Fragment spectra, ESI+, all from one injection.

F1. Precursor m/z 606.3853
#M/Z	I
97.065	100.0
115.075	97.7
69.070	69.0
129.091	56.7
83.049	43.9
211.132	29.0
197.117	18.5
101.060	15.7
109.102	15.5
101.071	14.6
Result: Likely formula C30H52O11 ([M+NH4]+, ion C30H56NO11+). Confidence 0.93. Elutes at 5.0 min.

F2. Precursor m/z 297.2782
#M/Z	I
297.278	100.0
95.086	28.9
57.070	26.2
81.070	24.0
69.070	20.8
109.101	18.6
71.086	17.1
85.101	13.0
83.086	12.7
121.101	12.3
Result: Ion formula C19H37O2+; adduct and structure open. Confidence 1.00. Elutes at 5.0 min.

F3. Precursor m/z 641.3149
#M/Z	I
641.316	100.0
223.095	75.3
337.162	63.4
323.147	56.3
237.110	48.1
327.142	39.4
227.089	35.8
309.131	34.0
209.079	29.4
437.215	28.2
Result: Likely formula C30H50O13 ([M+Na]+, ion C30H50NaO13+). Likely class: Carboxylic acids and derivatives. Confidence 0.95. Elutes at 4.5 min.

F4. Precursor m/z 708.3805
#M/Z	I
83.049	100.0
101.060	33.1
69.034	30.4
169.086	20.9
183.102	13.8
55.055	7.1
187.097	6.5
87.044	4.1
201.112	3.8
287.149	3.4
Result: Likely formula C33H54O15 ([M+NH4]+, ion C33H58NO15+). Confidence 0.98. Elutes at 4.2 min.

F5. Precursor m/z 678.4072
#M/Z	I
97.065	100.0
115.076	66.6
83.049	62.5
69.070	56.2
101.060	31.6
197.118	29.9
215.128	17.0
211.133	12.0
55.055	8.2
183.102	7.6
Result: Likely formula C33H56O13 ([M+NH4]+, ion C33H60NO13+). Confidence 0.95. Elutes at 4.6 min.

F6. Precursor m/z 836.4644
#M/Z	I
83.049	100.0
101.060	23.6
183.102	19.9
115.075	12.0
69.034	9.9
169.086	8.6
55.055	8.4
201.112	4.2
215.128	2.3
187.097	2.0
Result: Unknown. Elutes at 5.0 min.

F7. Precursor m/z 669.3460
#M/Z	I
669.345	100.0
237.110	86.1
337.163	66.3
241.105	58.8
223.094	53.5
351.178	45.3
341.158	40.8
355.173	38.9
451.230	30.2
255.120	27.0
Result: Likely formula C32H54O13 ([M+Na]+, ion C32H54NaO13+). Confidence 0.93. Elutes at 4.5 min.

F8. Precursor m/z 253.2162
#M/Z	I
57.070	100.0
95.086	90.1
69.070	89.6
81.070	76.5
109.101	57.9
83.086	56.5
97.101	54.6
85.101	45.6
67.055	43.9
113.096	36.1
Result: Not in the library, but it fragments like FA 18:1 offset by -30.0470 = -C2H6. Likely C16H28O2, observed as [M+H]+. Elutes at 4.5 min.

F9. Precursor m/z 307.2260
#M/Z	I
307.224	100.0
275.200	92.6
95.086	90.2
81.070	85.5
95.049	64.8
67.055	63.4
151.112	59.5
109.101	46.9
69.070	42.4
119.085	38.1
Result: Level 3: related to FA 18:3;O, with +C (+12.0000 Da). Formula C19H30O3, [M+H]+. Treat the relationship as a lead only. Elutes at 5.1 min.

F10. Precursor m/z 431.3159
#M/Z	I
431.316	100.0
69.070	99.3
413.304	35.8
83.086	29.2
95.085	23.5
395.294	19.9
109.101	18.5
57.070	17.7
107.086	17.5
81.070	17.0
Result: Ion formula C27H43O4+; adduct and structure open. Confidence 1.00. Elutes at 5.0 min.

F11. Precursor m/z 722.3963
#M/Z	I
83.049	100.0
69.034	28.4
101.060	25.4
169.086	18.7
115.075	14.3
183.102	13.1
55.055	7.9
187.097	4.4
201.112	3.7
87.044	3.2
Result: Likely formula C34H56O15 ([M+NH4]+, ion C34H60NO15+). Confidence 0.94. Elutes at 4.7 min.

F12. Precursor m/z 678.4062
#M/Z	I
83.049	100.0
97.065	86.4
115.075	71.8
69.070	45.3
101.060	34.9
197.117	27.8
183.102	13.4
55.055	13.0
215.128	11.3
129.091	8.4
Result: Likely formula C33H56O13 ([M+NH4]+, ion C33H60NO13+). Confidence 0.95. Elutes at 5.0 min.

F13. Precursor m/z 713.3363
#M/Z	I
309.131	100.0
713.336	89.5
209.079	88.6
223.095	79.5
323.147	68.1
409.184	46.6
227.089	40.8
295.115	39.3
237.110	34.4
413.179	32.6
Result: Likely formula C33H54O15 ([M+Na]+, ion C33H54NaO15+). This ion alone may not settle the call. Confidence 0.92. Elutes at 4.5 min.

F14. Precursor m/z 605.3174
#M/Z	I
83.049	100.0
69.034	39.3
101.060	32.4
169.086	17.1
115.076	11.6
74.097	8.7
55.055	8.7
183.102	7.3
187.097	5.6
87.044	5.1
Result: Ion formula C29H49O13+; adduct and structure open. This ion alone may not settle the call. Confidence 0.91. Elutes at 4.4 min.

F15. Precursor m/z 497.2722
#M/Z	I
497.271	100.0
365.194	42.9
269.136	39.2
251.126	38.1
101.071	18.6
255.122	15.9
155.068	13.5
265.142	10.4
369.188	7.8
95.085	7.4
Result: Likely formula C24H42O9 ([M+Na]+, ion C24H42NaO9+). Confidence 0.94. Elutes at 4.5 min.

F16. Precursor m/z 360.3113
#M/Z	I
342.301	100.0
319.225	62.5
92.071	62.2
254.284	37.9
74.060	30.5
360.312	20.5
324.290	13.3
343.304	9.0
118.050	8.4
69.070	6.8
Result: Likely formula C20H41NO4 ([M+H]+, ion C20H42NO4+). Confidence 0.97. Elutes at 4.7 min.

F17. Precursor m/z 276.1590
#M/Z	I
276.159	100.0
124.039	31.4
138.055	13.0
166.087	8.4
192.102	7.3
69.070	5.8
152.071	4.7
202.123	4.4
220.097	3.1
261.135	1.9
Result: Ion formula C16H22NO3+; adduct and structure open. Confidence 0.99. Elutes at 4.2 min.

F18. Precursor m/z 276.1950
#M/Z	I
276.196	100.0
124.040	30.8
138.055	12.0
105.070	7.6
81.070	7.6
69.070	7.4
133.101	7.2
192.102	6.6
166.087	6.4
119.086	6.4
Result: Likely formula C17H25NO2 ([M+H]+, ion C17H26NO2+). Confidence 0.93. Elutes at 4.3 min.
Candidates for C17H25NO2 [M+H]+, with the chance of each: CCC1Oc2cc[nH]c(=O)c2C2C(C)CC(C)CC12C 0.10 | CC1CC(C)C2c3c(ccn(O)c3=O)CC(C)C2(C)C1 0.08 | CCC1C2c3c(cc[nH]c3=O)OC1(C)CC(C)CC2C 0.06 | none of these 0.76

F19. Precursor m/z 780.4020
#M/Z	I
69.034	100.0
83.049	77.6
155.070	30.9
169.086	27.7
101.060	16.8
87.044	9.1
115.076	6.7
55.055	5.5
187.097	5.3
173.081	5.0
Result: Likely formula C36H58O17 ([M+NH4]+, ion C36H62NO17+). Confidence 0.94. Elutes at 4.5 min.

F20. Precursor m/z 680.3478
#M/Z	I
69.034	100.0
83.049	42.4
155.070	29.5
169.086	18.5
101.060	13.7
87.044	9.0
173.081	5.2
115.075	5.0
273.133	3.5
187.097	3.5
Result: Likely formula C31H50O15 ([M+NH4]+, ion C31H54NO15+). Confidence 0.98. Elutes at 4.2 min.

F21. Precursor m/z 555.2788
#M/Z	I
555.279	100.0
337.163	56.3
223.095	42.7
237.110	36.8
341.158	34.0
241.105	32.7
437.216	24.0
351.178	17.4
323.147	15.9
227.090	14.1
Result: Likely formula C26H44O11 ([M+Na]+, ion C26H44NaO11+). Confidence 0.96. Elutes at 4.4 min.

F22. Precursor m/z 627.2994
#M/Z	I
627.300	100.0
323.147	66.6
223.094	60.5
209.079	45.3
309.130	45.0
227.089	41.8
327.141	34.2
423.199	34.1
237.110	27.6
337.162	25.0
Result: Likely formula C29H48O13 ([M+Na]+, ion C29H48NaO13+). Confidence 0.91. Elutes at 4.4 min.

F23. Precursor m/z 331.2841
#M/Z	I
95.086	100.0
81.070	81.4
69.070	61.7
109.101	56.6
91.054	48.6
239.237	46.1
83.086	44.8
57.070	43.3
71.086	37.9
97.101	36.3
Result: Likely formula C19H38O4 ([M+H]+, ion C19H39O4+). Confidence 0.99. Elutes at 4.6 min.

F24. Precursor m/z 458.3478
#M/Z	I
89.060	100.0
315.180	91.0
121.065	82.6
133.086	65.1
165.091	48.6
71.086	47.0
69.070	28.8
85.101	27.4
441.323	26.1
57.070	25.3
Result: Ion formula C25H48NO6+; adduct and structure open. Confidence 0.99. Elutes at 4.8 min.

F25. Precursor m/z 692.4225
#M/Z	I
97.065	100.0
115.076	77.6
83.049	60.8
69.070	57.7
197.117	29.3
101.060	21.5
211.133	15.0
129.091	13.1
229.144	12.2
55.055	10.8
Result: Likely formula C34H58O13 ([M+NH4]+, ion C34H62NO13+). Confidence 0.97. Elutes at 5.1 min.

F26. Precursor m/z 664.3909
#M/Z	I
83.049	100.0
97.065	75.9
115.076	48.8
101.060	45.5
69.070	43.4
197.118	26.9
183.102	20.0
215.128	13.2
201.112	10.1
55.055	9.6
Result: Likely formula C32H54O13 ([M+NH4]+, ion C32H58NO13+). Confidence 0.93. Elutes at 4.5 min.

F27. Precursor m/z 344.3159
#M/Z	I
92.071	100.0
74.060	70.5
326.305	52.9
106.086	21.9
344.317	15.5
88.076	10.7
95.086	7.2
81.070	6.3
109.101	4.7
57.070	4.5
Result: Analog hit: Thr-C17:0 | CCCCCCCCCCCCCCCCC(=O)NC(C(=O)O)C(C)O | [M+H]+ | delta -27.9949 | -CO. That gives C20H41NO3 ([M+H]+). Treat the relationship as a lead only. Elutes at 4.9 min.

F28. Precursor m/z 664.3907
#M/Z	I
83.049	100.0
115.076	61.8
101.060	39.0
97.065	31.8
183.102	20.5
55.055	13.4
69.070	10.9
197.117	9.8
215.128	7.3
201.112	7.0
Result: Likely formula C32H54O13 ([M+NH4]+, ion C32H58NO13+). Confidence 0.93. Elutes at 4.8 min.

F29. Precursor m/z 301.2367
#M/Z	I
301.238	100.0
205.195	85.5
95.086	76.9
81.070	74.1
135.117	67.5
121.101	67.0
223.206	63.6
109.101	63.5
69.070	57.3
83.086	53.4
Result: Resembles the [M+H]+ spectrum of MG 16:1 (m/z 329.2686); the precursor differs by -C2H4. Ion C17H33O4+, neutral C17H32O4. Probably C2H4 fewer (chain two carbons shorter); the site is not known. The link is tentative. Elutes at 4.8 min.

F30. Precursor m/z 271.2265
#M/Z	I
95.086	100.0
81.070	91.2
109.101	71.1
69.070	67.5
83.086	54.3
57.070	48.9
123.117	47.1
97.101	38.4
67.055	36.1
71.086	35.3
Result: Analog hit: 8-hydroxy-8-(3-octyloxiran-2-yl)octanoic acid | CCCCCCCCC1OC1C(O)CCCCCCC(=O)O | [M+H-H2O]+ | delta -26.0157 | -C2H2. Ion formula C16H31O3+. The link is tentative. Elutes at 4.5 min.

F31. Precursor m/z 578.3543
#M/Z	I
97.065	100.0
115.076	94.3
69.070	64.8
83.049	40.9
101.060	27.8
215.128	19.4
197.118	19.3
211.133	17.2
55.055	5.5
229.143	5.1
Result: Likely formula C28H48O11 ([M+NH4]+, ion C28H52NO11+). Likely class: Carboxylic acids and derivatives. Confidence 0.96. Elutes at 4.3 min.

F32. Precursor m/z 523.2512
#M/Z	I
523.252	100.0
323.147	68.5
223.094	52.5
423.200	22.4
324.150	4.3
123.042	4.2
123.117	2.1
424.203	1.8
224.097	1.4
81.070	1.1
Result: Likely formula C25H40O10 ([M+Na]+, ion C25H40NaO10+). Confidence 0.97. Elutes at 4.9 min.
Candidates for C25H40O10 [M+Na]+, with the chance of each: CCC1CC(=O)OC(CC)CC(=O)OC(CC)CC(=O)OC(CC)CC(=O)OC(CC)CC(=O)O1 0.15 | CC1OC(=O)C(C)C(C)OC(=O)C(C)C(C)OC(=O)C(C)C(C)OC(=O)C(C)C(C)OC(=O)C1C (in silico) 0.05 | CCCC1OC(=O)C(CCC)OC(=O)C(CCC)OC(=O)C(CCC)OC(=O)C(CCC)OC1=O (in silico) 0.03 | none of these 0.77

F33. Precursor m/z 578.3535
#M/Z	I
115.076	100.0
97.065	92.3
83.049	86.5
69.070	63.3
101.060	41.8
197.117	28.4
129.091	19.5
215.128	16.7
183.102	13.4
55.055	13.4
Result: Likely formula C28H48O11 ([M+NH4]+, ion C28H52NO11+). Likely class: Carboxylic acids and derivatives. Confidence 0.96. Elutes at 4.7 min.

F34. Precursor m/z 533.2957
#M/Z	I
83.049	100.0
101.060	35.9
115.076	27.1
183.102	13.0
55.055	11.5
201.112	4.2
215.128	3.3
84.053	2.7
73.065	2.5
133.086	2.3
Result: Ion formula C26H45O11+; adduct and structure open. Confidence 0.95. Elutes at 4.4 min.

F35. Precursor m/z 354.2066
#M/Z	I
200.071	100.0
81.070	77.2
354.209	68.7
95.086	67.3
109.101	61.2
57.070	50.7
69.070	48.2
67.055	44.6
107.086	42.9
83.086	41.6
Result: Ion formula C22H28NO3+; adduct and structure open. Confidence 0.99. Elutes at 4.4 min.

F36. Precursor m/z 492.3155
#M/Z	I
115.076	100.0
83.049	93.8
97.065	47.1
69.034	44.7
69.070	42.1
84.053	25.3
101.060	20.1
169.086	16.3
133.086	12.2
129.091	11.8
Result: Likely formula C24H42O9 ([M+NH4]+, ion C24H46NO9+). Confidence 0.93. Elutes at 4.5 min.

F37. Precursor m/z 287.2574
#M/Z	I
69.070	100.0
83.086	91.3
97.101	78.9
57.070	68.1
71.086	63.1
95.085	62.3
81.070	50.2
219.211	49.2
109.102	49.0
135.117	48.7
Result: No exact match. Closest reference: Methyl 12-hydroxyoctadecanoate, CCCCCCC(O)CCCCCCCCCCC(=O)OC ([M+H]+ 315.2894), shifted by -28.0313 (-C2H4). Ion C17H35O3+, neutral C17H34O3. Most simply C2H4 fewer (chain two carbons shorter), position undetermined. The link is tentative. Elutes at 5.0 min.

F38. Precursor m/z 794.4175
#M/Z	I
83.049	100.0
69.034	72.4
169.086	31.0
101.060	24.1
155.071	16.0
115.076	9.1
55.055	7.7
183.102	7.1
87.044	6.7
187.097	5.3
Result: Likely formula C37H60O17 ([M+NH4]+, ion C37H64NO17+). Confidence 0.96. Elutes at 4.7 min.

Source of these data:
Source given for the study: environmental samples
MS platform: Q Exactive
Preparation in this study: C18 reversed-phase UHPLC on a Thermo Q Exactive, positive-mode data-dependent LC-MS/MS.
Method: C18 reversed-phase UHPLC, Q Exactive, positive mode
Study: EMP 500 Metabolomics
